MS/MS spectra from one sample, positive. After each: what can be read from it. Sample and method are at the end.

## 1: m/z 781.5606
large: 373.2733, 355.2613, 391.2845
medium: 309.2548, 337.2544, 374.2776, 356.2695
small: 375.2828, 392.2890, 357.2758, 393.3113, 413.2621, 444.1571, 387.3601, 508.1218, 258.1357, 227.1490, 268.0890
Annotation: The ion is C48H77O8+. RT 364 s.
Annotated peaks: 391.2845 = C24H39O4+; 387.3601 = C27H47O+; 373.2733 = C24H37O3+; 356.2695 = C24H36O2+•; 355.2613 = C24H35O2+; 337.2544 = C24H33O+

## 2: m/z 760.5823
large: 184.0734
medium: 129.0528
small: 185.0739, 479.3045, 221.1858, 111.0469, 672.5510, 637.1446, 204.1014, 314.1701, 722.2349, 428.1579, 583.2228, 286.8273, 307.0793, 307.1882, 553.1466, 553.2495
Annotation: Fragments are those of a phosphatidylcholine. Mass fits PC 34:1, C42H82NO8P, as [M+H]+. RT 404 s.
Annotated peaks: 204.1014 = C12H14NO2+; 184.0734 = C5H15NO4P+

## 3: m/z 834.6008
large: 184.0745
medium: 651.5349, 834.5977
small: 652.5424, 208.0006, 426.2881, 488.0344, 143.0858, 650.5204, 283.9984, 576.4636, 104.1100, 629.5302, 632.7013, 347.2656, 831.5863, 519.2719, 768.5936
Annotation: [M+H]+ of PC 40:6, C48H84NO8P (rule-based lipid annotation). Sum composition; the individual chains are not resolved. RT 551 s.
Annotated peaks: 834.5977 = precursor; 768.5936 = C44H83NO7P+ (loss of C4H2O); 576.4636 = C35H62NO5+; 208.0006 = C5H7NO6P+; 143.0858 = C11H11+

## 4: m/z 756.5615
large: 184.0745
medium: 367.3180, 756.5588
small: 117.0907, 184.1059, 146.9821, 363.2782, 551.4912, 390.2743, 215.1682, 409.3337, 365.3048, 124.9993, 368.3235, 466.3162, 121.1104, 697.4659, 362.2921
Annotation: No annotation. RT 616 s.

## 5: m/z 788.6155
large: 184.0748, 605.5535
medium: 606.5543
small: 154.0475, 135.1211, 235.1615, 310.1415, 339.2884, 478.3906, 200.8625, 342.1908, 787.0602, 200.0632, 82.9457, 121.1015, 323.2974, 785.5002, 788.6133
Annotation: Level 3: PC 36:1 | C44H86NO8P | [M+H]+. RT 688 s.
Annotated peaks: 788.6133 = precursor; 478.3906 = C29H52NO4+; 339.2884 = C21H39O3+; 310.1415 = C12H25NO6P+; 184.0748 = C12H10NO+; 121.1015 = C9H13+

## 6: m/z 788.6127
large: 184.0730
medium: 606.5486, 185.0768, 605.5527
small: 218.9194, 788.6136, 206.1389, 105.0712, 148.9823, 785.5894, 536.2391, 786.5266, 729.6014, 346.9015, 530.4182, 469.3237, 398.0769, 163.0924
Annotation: Level 3: PC 36:1 | C44H86NO8P | [M+H]+. Only the total of carbons and double bonds is known. RT 719 s.
Annotated peaks: 788.6136 = precursor; 606.5486 = C38H72NO4+; 206.1389 = C9H20NO4+; 184.0730 = C5H15NO4P+

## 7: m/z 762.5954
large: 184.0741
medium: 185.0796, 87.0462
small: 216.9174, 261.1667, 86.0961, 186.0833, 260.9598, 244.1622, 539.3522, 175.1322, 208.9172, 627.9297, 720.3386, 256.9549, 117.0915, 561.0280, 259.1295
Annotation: PC 34:0, C42H84NO8P, [M+H]+; phosphatidylcholine by its class-specific fragments. RT 761 s.
Annotated peaks: 259.1295 = C9H24O6P+; 184.0741 = C5H15NO4P+; 175.1322 = C9H19O3+; 117.0915 = C6H13O2+; 86.0961 = C5H12N+

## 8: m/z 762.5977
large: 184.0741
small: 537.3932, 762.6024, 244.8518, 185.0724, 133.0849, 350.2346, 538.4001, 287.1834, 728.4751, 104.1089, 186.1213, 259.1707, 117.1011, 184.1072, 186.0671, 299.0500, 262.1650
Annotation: Level 3: PC 34:0 | C42H84NO8P | [M+H]+. RT 788 s.
Annotated peaks: 762.6024 = precursor; 537.3932 = C28H58O7P+; 350.2346 = C20H32NO4+; 262.1650 = C12H24NO5+; 259.1707 = C17H23O2+; 184.0741 = C5H15NO4P+

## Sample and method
Sample origin: Mus musculus
Acquired on: maXis
Preparation in this study: Tissue and swab extracts in ethanol-water (9:1) or methanol-water (1:1) with sulfa drug internal standards; reverse phase C18 LC-MS, ESI positive, maXis impact HD QTOF.
Sample: method: extraction ethanol-water (9:1); C18 positive ESI; extract: ethanol-water (9:1); sex: female; genotype: specific pathogen free; health: healthy
Data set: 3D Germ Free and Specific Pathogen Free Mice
Keywords: mouse
